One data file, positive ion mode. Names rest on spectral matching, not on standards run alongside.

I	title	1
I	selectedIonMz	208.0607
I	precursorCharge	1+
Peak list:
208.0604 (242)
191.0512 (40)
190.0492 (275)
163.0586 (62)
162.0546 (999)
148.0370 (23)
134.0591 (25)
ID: Ion C10H10NO4+, likely [M+H]+ of C10H9NO4; structure open. RT = 1.6 min.
Chance of each structure for C10H9NO4 [M+H]+: 0.08 2-(6-hydroxy-2-oxo-1,3-dihydroindol-3-yl)acetic acid, O=C(O)CC1C(=O)Nc2cc(O)ccc21; 0.07 2-(7-hydroxy-2-oxo-1,3-dihydroindol-3-yl)acetic acid, O=C(O)CC1C(=O)Nc2c(O)cccc21; 0.05 2-(5-hydroxy-2-oxo-1,3-dihydroindol-3-yl)acetic acid, O=C(O)CC1C(=O)Nc2ccc(O)cc21 (in silico); 0.80 other
Fragment ions: 208.0604: C10H10NO4+ precursor; 190.0492: C10H8NO3+ (loss of H2O); 162.0546: C9H8NO2+ (loss of CH2O2)

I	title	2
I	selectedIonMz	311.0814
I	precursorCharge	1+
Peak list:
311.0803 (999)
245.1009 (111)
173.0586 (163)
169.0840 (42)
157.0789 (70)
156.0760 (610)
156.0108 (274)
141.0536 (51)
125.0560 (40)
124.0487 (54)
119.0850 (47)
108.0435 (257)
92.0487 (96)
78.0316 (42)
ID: C12H14N4O4S, [M+H]+: Sulfadimethoxine or an isomer (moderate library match). COc1cc(NS(=O)(=O)c2ccc(N)cc2)nc(OC)n1 Alternative with the same formula: Sulfadoxine (COc1ncnc(NS(=O)(=O)c2ccc(N)cc2)c1OC). Class: Benzenoids / Benzene and substituted derivatives. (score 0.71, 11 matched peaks). RT = 2.9 min.
Fragment ions: 311.0803: C12H15N4O4S+ precursor; 156.0760: C6H10N3O2+; 156.0108: C6H6NO2S+; 141.0536: C7H9O3+; 125.0560: C2H9N2O4+; 108.0435: C6H6NO+; 92.0487: C6H6N+

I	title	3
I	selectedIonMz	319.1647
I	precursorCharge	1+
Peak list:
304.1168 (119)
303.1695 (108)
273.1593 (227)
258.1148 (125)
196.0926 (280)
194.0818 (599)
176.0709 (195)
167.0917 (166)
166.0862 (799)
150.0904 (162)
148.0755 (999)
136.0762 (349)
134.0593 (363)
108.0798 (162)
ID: Ion formula probably C17H23N2O4+. RT = 2.8 min.
Fragment ions: 273.1593: C16H21N2O2+ (loss of CH2O2); 194.0818: C10H12NO3+; 176.0709: C10H10NO2+; 166.0862: C9H12NO2+; 150.0904: C9H12NO+; 148.0755: C9H10NO+; 136.0762: C8H10NO+; 134.0593: C8H8NO+; 108.0798: C7H10N+

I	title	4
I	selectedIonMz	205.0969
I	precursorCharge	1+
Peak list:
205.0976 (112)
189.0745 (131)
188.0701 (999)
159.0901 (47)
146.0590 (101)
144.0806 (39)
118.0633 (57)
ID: Neutral formula C11H12N2O2 ([M+H]+); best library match Tryptophan, SMILES NC(Cc1c[nH]c2ccccc12)C(=O)O. Could also be O=C(O)CNCc1c[nH]c2ccccc12. Belongs to Indoles and derivatives. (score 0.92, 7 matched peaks). RT = 0.9 min.
Fragment ions: 205.0976: C11H13N2O2+ precursor; 188.0701: C11H10NO2+ (loss of NH3); 146.0590: C9H8NO+ (loss of C2H5NO); 144.0806: C10H10N+ (loss of CH3NO2)

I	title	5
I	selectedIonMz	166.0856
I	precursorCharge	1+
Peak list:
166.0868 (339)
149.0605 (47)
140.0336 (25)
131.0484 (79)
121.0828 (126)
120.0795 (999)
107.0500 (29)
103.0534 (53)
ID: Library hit: Phenylalanine; C9H11NO2; [M+H]+; c1ccccc1CC(N)C(=O)O. (Organic acids and derivatives / Carboxylic acids and derivatives). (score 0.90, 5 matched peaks). RT = 0.6 min.
Fragment ions: 166.0868: C9H12NO2+ precursor; 131.0484: C9H7O+ (loss of H2O + NH3); 120.0795: C8H10N+ (loss of CH2O2); 103.0534: C8H7+ (loss of CH5NO2)

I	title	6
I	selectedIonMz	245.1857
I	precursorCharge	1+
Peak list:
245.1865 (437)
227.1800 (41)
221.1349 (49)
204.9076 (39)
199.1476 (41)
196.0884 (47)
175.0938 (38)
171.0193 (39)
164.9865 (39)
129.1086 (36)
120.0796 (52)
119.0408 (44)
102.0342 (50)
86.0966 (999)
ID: Ion C12H25N2O3+, likely [M+H]+ of C12H24N2O3; structure open. Likely class: Carboxylic acids and derivatives. RT = 1.7 min.
Chance of each structure for C12H24N2O3 [M+H]+: 0.26 Leucylleucine, CC(C)CC(N)C(=O)NC(CC(C)C)C(=O)O; 0.05 H-Leu-Ile-OH, CCC(C)C(NC(=O)C(N)CC(C)C)C(=O)O; 0.69 other
Fragment ions: 245.1865: C12H25N2O3+ precursor; 120.0796: C8H10N+; 102.0342: C7H4N+; 86.0966: C5H12N+

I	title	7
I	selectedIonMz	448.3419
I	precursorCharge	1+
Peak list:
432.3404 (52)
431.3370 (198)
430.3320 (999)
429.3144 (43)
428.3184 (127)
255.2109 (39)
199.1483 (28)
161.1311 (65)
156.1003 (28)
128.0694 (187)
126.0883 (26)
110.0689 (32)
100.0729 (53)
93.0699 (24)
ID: Ion formula C27H46NO4+; adduct and structure open. Likely class: Steroids and steroid derivatives. RT = 2.9 min.
Fragment ions: 430.3320: C27H44NO3+ (loss of H2O); 161.1311: C12H17+; 128.0694: C6H10NO2+

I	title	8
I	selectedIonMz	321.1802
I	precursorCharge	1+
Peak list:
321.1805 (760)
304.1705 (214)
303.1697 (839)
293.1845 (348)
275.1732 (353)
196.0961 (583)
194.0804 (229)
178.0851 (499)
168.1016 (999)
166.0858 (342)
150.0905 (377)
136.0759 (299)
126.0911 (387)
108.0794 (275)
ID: Ion formula C17H25N2O4+; adduct and structure open. RT = 2.8 min.
Fragment ions: 321.1805: C17H25N2O4+ precursor; 303.1697: C17H23N2O3+ (loss of H2O); 293.1845: C16H25N2O3+ (loss of CO); 275.1732: C16H23N2O2+ (loss of CH2O2); 196.0961: C10H14NO3+; 194.0804: C10H12NO3+; 178.0851: C10H12NO2+; 168.1016: C9H14NO2+; 166.0858: C9H12NO2+; 150.0905: C9H12NO+; 136.0759: C8H10NO+; 126.0911: C7H12NO+

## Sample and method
Organism: Homo sapiens
Instrument: maXis
Sample metadata: material: feces; method: reverse phase C18, ESI positive, maXis II; clinical group: liver cirrhosis; extract: methanol-water (1:1)
Data set: twin study
